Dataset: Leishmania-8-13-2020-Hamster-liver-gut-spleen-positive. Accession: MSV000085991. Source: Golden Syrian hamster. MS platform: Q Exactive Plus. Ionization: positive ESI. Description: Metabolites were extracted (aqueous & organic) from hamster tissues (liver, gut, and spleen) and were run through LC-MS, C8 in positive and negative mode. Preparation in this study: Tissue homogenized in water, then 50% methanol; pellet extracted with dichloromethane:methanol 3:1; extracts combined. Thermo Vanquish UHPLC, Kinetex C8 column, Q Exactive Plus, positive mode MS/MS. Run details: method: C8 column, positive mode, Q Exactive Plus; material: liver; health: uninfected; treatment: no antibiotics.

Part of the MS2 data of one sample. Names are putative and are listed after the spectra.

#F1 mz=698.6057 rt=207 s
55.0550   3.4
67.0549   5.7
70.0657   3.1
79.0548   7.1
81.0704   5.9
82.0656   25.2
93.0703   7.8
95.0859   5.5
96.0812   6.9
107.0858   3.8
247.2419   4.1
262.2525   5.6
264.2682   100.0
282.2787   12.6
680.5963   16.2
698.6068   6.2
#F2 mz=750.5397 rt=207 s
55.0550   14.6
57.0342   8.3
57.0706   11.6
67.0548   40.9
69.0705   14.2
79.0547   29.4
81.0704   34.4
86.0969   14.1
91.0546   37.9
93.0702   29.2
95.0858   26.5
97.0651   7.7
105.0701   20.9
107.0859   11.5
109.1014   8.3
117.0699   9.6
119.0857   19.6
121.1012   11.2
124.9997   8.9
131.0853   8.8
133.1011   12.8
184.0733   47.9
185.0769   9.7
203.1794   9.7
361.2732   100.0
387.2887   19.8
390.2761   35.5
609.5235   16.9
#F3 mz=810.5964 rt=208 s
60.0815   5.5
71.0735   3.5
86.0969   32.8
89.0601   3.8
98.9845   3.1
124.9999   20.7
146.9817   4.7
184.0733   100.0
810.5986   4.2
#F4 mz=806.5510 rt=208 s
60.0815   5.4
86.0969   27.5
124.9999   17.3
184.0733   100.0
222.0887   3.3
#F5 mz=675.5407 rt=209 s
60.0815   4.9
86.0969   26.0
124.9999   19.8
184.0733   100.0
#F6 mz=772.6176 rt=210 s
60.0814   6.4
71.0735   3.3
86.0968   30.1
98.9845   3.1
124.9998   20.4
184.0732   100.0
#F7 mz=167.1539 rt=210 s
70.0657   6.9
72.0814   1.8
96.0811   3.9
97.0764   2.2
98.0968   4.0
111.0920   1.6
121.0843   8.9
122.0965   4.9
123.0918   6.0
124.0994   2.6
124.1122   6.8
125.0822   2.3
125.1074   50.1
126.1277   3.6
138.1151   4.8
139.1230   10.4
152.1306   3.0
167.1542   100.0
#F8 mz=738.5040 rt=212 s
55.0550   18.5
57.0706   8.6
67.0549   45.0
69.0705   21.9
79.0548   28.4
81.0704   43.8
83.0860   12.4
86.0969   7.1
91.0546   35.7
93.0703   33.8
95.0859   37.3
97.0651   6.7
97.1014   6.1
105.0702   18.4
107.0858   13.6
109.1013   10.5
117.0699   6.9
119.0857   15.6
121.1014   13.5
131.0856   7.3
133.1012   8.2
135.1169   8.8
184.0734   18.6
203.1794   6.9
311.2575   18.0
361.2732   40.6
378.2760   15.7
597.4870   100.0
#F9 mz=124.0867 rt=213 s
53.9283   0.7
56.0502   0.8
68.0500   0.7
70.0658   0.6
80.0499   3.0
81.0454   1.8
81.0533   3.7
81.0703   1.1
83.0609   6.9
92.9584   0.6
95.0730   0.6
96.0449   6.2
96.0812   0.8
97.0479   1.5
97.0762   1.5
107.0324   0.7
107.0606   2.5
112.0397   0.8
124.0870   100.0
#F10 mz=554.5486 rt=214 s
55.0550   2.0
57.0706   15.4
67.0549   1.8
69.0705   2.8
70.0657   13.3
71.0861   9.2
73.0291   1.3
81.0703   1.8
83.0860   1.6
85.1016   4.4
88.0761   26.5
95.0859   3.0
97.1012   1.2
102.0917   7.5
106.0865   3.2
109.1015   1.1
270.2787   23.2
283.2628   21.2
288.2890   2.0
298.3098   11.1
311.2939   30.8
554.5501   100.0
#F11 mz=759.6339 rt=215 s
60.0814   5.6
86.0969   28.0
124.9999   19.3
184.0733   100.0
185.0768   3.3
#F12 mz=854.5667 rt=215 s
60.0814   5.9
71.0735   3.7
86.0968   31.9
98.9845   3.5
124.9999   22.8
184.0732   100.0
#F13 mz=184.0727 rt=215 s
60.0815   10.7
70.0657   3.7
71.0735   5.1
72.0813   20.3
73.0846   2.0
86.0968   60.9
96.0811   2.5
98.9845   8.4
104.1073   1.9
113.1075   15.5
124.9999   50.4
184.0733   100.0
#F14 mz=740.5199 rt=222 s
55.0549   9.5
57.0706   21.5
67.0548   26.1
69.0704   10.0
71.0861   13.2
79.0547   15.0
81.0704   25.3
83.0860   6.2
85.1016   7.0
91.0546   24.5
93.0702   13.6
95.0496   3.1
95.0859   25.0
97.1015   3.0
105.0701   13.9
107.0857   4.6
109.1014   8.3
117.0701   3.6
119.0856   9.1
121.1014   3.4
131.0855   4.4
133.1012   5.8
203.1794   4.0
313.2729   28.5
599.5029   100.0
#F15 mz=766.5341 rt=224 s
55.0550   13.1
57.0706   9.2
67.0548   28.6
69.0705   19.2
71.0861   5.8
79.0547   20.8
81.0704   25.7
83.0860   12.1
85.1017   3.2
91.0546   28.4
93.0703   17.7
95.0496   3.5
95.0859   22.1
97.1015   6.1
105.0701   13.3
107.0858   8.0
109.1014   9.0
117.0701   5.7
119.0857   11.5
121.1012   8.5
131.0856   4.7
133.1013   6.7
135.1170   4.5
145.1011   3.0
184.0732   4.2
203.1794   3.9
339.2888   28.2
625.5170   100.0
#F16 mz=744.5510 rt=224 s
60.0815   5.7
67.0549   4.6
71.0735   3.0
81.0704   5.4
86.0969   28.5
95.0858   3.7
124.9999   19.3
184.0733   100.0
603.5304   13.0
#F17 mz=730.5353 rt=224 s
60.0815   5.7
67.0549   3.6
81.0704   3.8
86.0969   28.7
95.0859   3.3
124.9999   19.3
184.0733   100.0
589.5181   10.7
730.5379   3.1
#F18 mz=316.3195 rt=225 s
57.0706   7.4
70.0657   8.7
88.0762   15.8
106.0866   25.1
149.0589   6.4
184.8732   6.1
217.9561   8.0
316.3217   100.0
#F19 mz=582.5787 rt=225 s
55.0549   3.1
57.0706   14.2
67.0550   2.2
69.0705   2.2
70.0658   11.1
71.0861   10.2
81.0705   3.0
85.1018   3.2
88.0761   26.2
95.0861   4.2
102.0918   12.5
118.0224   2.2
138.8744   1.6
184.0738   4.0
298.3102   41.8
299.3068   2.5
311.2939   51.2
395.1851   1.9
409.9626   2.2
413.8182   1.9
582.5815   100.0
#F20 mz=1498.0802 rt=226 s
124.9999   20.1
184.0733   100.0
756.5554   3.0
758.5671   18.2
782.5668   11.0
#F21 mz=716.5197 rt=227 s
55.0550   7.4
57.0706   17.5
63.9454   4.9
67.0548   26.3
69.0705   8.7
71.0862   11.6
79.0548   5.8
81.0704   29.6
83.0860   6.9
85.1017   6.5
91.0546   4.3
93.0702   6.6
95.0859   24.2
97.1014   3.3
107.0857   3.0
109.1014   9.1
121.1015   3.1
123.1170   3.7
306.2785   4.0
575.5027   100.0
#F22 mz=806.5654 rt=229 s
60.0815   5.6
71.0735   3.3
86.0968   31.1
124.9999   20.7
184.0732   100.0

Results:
F1 (698.6057): Level 4: C45H79NO4 | [M+H]+.
Peak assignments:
- 698.6068 = C45H80NO4+ (precursor)
- 680.5963 = C45H78NO3+ loss of H2O
- 282.2787 = C18H36NO+
- 264.2682 = C18H34N+
- 262.2525 = C18H32N+
- 247.2419 = C18H31+
- 96.0812 = C6H10N+
- 95.0859 = C7H11+
- 93.0703 = C7H9+
- 82.0656 = C5H8N+
- 81.0704 = C6H9+
- 79.0548 = C6H7+
- 67.0549 = C5H7+
F2 (750.5397): Ion formula C43H77NO7P+; adduct and structure open. (p = 1.00).
Peak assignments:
- 390.2761 = C20H41NO4P+
- 387.2887 = C25H39O3+
- 361.2732 = C23H37O3+
- 203.1794 = C15H23+
- 184.0733 = C5H15NO4P+
- 133.1011 = C10H13+
- 131.0853 = C10H11+
- 124.9997 = C2H6O4P+
- 121.1012 = C9H13+
- 119.0857 = C9H11+
- 117.0699 = C9H9+
- 109.1014 = C8H13+
- 107.0859 = C8H11+
- 105.0701 = C8H9+
- 97.0651 = C6H9O+
- 95.0858 = C7H11+
- 93.0702 = C7H9+
- 91.0546 = C7H7+
- 86.0969 = C5H12N+
- 81.0704 = C6H9+
- 79.0547 = C6H7+
- 69.0705 = C5H9+
- 67.0548 = C5H7+
- 57.0706 = C4H9+
- 57.0342 = C3H5O+
- 55.0550 = C4H7+
F3 (810.5964): C46H85NO8P+; most likely C46H84NO8P as [M+H]+. No structure assigned.
Peak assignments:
- 810.5986 = C46H85NO8P+ (precursor)
- 184.0733 = C5H15NO4P+
- 124.9999 = C2H6O4P+
- 86.0969 = C5H12N+
- 60.0815 = C3H10N+
F4 (806.5510): Ion formula C42H81NO11P+; adduct and structure open.
Peak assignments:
- 184.0733 = C5H15NO4P+
- 124.9999 = C2H6O4P+
- 86.0969 = C5H12N+
- 60.0815 = C3H10N+
F5 (675.5407): Level 3: SM 32:1;O2 | C37H75N2O6P | [M+H]+.
Peak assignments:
- 184.0733 = C5H15NO4P+
- 124.9999 = C2H6O4P+
- 86.0969 = C5H12N+
- 60.0815 = C3H10N+
F6 (772.6176): [M+H]+ of PC O-36:2, C44H86NO7P (rule-based lipid annotation).
Peak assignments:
- 184.0732 = C5H15NO4P+
- 124.9998 = C2H6O4P+
- 86.0968 = C5H12N+
- 60.0814 = C3H10N+
F7 (167.1539): Ion formula C10H19N2+; adduct and structure open.
Peak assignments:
- 167.1542 = C10H19N2+ (precursor)
- 139.1230 = C8H15N2+ loss of C2H4
- 126.1277 = C8H16N+ loss of C2H3N
- 125.1074 = C7H13N2+ loss of C3H6
- 124.1122 = C8H14N+ loss of C2H5N
- 123.0918 = C7H11N2+ loss of C3H8
- 122.0965 = C8H12N+ loss of C2H7N
- 98.0968 = C6H12N+ loss of C4H7N
- 97.0764 = C5H9N2+ loss of C5H10
- 96.0811 = C6H10N+ loss of C4H9N
- 70.0657 = C4H8N+ loss of C6H11N
F8 (738.5040): Ion formula C39H74NNaO8P+; adduct and structure open. Another ion of the same compound would help confirm this. (p = 0.95).
Peak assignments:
- 203.1794 = C15H23+
- 135.1169 = C10H15+
- 133.1012 = C10H13+
- 131.0856 = C10H11+
- 121.1014 = C9H13+
- 119.0857 = C9H11+
- 117.0699 = C9H9+
- 109.1013 = C8H13+
- 107.0858 = C8H11+
- 105.0702 = C8H9+
- 97.1014 = C7H13+
- 97.0651 = C6H9O+
- 95.0859 = C7H11+
- 93.0703 = C7H9+
- 91.0546 = C7H7+
- 86.0969 = C5H12N+
- 83.0860 = C6H11+
- 81.0704 = C6H9+
- 79.0548 = C6H7+
- 69.0705 = C5H9+
- 67.0549 = C5H7+
- 57.0706 = C4H9+
- 55.0550 = C4H7+
F9 (124.0867): Ion formula C6H10N3+; adduct and structure open. (p = 1.00).
Peak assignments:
- 124.0870 = C6H10N3+ (precursor)
- 107.0606 = C6H7N2+ loss of NH3
- 97.0762 = C5H9N2+ loss of HCN
- 83.0609 = C4H7N2+ loss of C2H3N
- 81.0454 = C4H5N2+ loss of C2H5N
- 80.0499 = C5H6N+ loss of CH4N2
- 70.0658 = C4H8N+ loss of C2H2N2
- 68.0500 = C4H6N+ loss of C2H4N2
- 56.0502 = C3H6N+ loss of C3H4N2
F10 (554.5486): Ion formula C35H72NO3+; adduct and structure open. (p = 0.99).
Peak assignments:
- 554.5501 = C35H72NO3+ (precursor)
- 311.2939 = C20H39O2+
- 298.3098 = C19H40NO+
- 288.2890 = C17H38NO2+
- 283.2628 = C18H35O2+
- 270.2787 = C17H36NO+
- 95.0859 = C7H11+
- 85.1016 = C6H13+
- 83.0860 = C6H11+
- 81.0703 = C6H9+
- 73.0291 = C3H5O2+
- 71.0861 = C5H11+
- 69.0705 = C5H9+
- 67.0549 = C5H7+
- 57.0706 = C4H9+
- 55.0550 = C4H7+
F11 (759.6339): Level 3: SM 38:1;O2 | C43H87N2O6P | [M+H]+.
Peak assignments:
- 184.0733 = C5H15NO4P+
- 124.9999 = C2H6O4P+
- 86.0969 = C5H12N+
- 60.0814 = C3H10N+
F12 (854.5667): Level 3: PC 42:10 | C50H80NO8P | [M+H]+.
Peak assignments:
- 184.0732 = C5H15NO4P+
- 124.9999 = C2H6O4P+
- 86.0968 = C5H12N+
- 60.0814 = C3H10N+
F13 (184.0727): Ion formula C5H15NO4P+; adduct and structure open. Possibly formed in the source.
Peak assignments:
- 184.0733 = C5H15NO4P+ (precursor)
- 124.9999 = C2H6O4P+ loss of C3H9N
- 98.9845 = H4O4P+ loss of C5H11N
- 86.0968 = C5H12N+ loss of H3PO4
- 72.0813 = C4H10N+
- 70.0657 = C4H8N+
- 60.0815 = C3H10N+
F14 (740.5199): PE 36:4, C41H74NO8P, [M+H]+; phosphatidylethanolamine by its class-specific fragments.
Peak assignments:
- 599.5029 = C39H67O4+
- 313.2729 = C19H37O3+
- 133.1012 = C10H13+
- 131.0855 = C10H11+
- 119.0856 = C9H11+
- 109.1014 = C8H13+
- 107.0857 = C8H11+
- 105.0701 = C8H9+
- 95.0859 = C7H11+
- 93.0702 = C7H9+
- 91.0546 = C7H7+
- 85.1016 = C6H13+
- 83.0860 = C6H11+
- 81.0704 = C6H9+
- 79.0547 = C6H7+
- 71.0861 = C5H11+
- 69.0704 = C5H9+
- 67.0548 = C5H7+
- 57.0706 = C4H9+
- 55.0549 = C4H7+
F15 (766.5341): Best ion formula, uncertain: C41H78NNaO8P+.
Peak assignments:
- 625.5170 = C39H70NaO4+
- 135.1170 = C10H15+
- 133.1013 = C10H13+
- 131.0856 = C10H11+
- 121.1012 = C9H13+
- 119.0857 = C9H11+
- 117.0701 = C9H9+
- 109.1014 = C8H13+
- 107.0858 = C8H11+
- 105.0701 = C8H9+
- 97.1015 = C7H13+
- 95.0859 = C7H11+
- 93.0703 = C7H9+
- 91.0546 = C7H7+
- 83.0860 = C6H11+
- 81.0704 = C6H9+
- 79.0547 = C6H7+
- 71.0861 = C5H11+
- 69.0705 = C5H9+
- 67.0548 = C5H7+
- 57.0706 = C4H9+
- 55.0550 = C4H7+
F16 (744.5510): Ion formula C41H79NO8P+; adduct and structure open.
Peak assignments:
- 184.0733 = C5H15NO4P+
- 124.9999 = C2H6O4P+
- 86.0969 = C5H12N+
- 81.0704 = C6H9+
- 67.0549 = C5H7+
- 60.0815 = C3H10N+
F17 (730.5353): Ion formula C40H77NO8P+; adduct and structure open. (p = 1.00).
Peak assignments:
- 730.5379 = C40H77NO8P+ (precursor)
- 589.5181 = C38H69O4+
- 184.0733 = C5H15NO4P+
- 124.9999 = C2H6O4P+
- 86.0969 = C5H12N+
- 60.0815 = C3H10N+
F18 (316.3195): Ion formula C19H42NO2+; adduct and structure open. (p = 1.00).
Peak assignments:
- 316.3217 = C19H42NO2+ (precursor)
- 57.0706 = C4H9+
F19 (582.5787): Ion formula C37H76NO3+; adduct and structure open.
Peak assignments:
- 582.5815 = C37H76NO3+ (precursor)
- 311.2939 = C20H39O2+
- 298.3102 = C19H40NO+
- 95.0861 = C7H11+
- 85.1018 = C6H13+
- 81.0705 = C6H9+
- 71.0861 = C5H11+
- 69.0705 = C5H9+
- 67.0550 = C5H7+
- 57.0706 = C4H9+
- 55.0549 = C4H7+
F20 (1498.0802): No confident match or formula.
F21 (716.5197): [M+H]+ of PE 34:2, C39H74NO8P (rule-based lipid annotation).
Peak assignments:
- 575.5027 = C37H67O4+
- 306.2785 = C20H36NO+
- 109.1014 = C8H13+
- 95.0859 = C7H11+
- 93.0702 = C7H9+
- 91.0546 = C7H7+
- 85.1017 = C6H13+
- 83.0860 = C6H11+
- 81.0704 = C6H9+
- 79.0548 = C6H7+
- 71.0862 = C5H11+
- 69.0705 = C5H9+
- 67.0548 = C5H7+
- 57.0706 = C4H9+
- 55.0550 = C4H7+
F22 (806.5654): Level 3: PC 38:6 | C46H80NO8P | [M+H]+. Only the total of carbons and double bonds is known.
Peak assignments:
- 184.0732 = C5H15NO4P+
- 124.9999 = C2H6O4P+
- 86.0968 = C5H12N+
- 60.0815 = C3H10N+
